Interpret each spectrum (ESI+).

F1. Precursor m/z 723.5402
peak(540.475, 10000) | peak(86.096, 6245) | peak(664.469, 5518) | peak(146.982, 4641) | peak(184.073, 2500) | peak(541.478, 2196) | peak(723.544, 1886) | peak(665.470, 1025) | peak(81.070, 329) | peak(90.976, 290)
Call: Ion C39H77N2NaO6P+, likely [M+Na]+ of C39H77N2O6P; structure open. Class: Sphingolipids. Confidence 0.97. Eluted at 12.9 min.

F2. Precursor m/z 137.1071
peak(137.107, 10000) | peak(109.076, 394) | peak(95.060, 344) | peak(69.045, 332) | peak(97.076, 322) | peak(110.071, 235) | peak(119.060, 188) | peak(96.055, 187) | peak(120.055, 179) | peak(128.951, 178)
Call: Composition C8H13N2+; not identified further. Confidence 1.00. Eluted at 12.8 min.

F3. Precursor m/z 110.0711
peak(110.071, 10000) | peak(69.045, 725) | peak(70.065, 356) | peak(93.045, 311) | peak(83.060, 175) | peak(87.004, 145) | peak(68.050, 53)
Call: Composition C5H8N3+; not identified further. Confidence 1.00. Eluted at 12.8 min.

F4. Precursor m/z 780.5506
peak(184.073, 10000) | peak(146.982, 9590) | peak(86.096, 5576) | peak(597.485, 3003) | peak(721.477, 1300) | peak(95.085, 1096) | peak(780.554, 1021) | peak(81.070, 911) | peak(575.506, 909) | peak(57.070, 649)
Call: Composition C42H80NNaO8P+; not identified further. Class: Glycerophospholipids. Confidence 0.99. Eluted at 12.8 min.

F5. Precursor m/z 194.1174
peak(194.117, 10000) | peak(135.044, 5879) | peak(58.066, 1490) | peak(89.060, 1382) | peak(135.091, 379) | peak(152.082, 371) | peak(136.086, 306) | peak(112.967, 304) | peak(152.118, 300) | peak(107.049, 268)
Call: Composition C11H16NO2+; not identified further. Confidence 1.00. Eluted at 12.9 min.
Possible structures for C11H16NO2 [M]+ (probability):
  28% (4-carboxyphenyl)methyl-trimethylazanium, C[N+](C)(C)Cc1ccc(C(=O)O)cc1
  72% not listed

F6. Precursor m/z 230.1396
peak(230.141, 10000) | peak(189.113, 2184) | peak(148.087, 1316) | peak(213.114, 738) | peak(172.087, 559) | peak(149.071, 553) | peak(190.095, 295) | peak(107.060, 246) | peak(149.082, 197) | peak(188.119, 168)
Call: Main product ions: 189.113 C10H13N4+, 188.119 C11H14N3+, 172.087 C10H10N3+, 149.082 C7H9N4+, 148.087 C8H10N3+, 107.060 C6H7N2+. Composition C12H16N5+; not identified further. Confidence 0.98. Eluted at 12.8 min.

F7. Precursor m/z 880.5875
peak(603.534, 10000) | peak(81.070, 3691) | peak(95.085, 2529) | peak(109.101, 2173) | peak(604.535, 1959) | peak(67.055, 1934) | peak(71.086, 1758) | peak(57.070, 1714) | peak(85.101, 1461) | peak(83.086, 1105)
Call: Main product ions: 603.534 C39H71O4+, 95.085 C7H11+, 81.070 C6H9+. Level 3: PI 36:2 | C45H83O13P | [M+NH4]+. Only the total of carbons and double bonds is known. Eluted at 12.9 min.

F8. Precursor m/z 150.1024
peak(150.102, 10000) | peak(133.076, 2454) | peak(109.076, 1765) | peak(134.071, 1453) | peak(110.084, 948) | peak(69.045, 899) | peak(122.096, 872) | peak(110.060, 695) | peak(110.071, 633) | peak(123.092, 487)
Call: Composition C8H12N3+; not identified further. Confidence 1.00. Eluted at 12.8 min.

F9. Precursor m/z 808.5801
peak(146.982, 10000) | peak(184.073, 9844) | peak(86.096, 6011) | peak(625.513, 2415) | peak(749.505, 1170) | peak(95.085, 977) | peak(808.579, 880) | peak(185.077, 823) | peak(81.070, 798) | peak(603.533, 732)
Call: Assigned ions: 146.982 C2H5NaO4P+, 95.085 C7H11+, 86.096 C5H12N+. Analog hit: PC 34:1 | [M+Na]+ | delta +26.0157 | +C2H2. Ion C44H84NNaO8P+, neutral C44H84NO8P. Treat the relationship as a lead only. Eluted at 12.8 min.

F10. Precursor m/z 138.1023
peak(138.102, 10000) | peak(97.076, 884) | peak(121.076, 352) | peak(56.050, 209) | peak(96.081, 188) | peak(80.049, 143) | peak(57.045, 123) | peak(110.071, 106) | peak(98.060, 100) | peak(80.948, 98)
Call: Composition C7H12N3+; not identified further. Confidence 1.00. Eluted at 12.8 min.

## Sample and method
Species: Homo sapiens
Mass spectrometer: Q Exactive
Preparation in this study: 80% ethanol extraction of NIST SRM 1950 serum; UHPLC on Phenomenex Luna 1.6 um C18 Polar column coupled to Q Exactive Orbitrap.
Run details: dose: dilution factor 0.5; material: serum (NIST SRM 1950); method: C18 Polar column, Q Exactive, LC-MS/MS; extract: 80% ethanol
Data set: NIST 1950 Serum SRM serial dilution analyzed with Feature Based Molecular Networking
MassIVE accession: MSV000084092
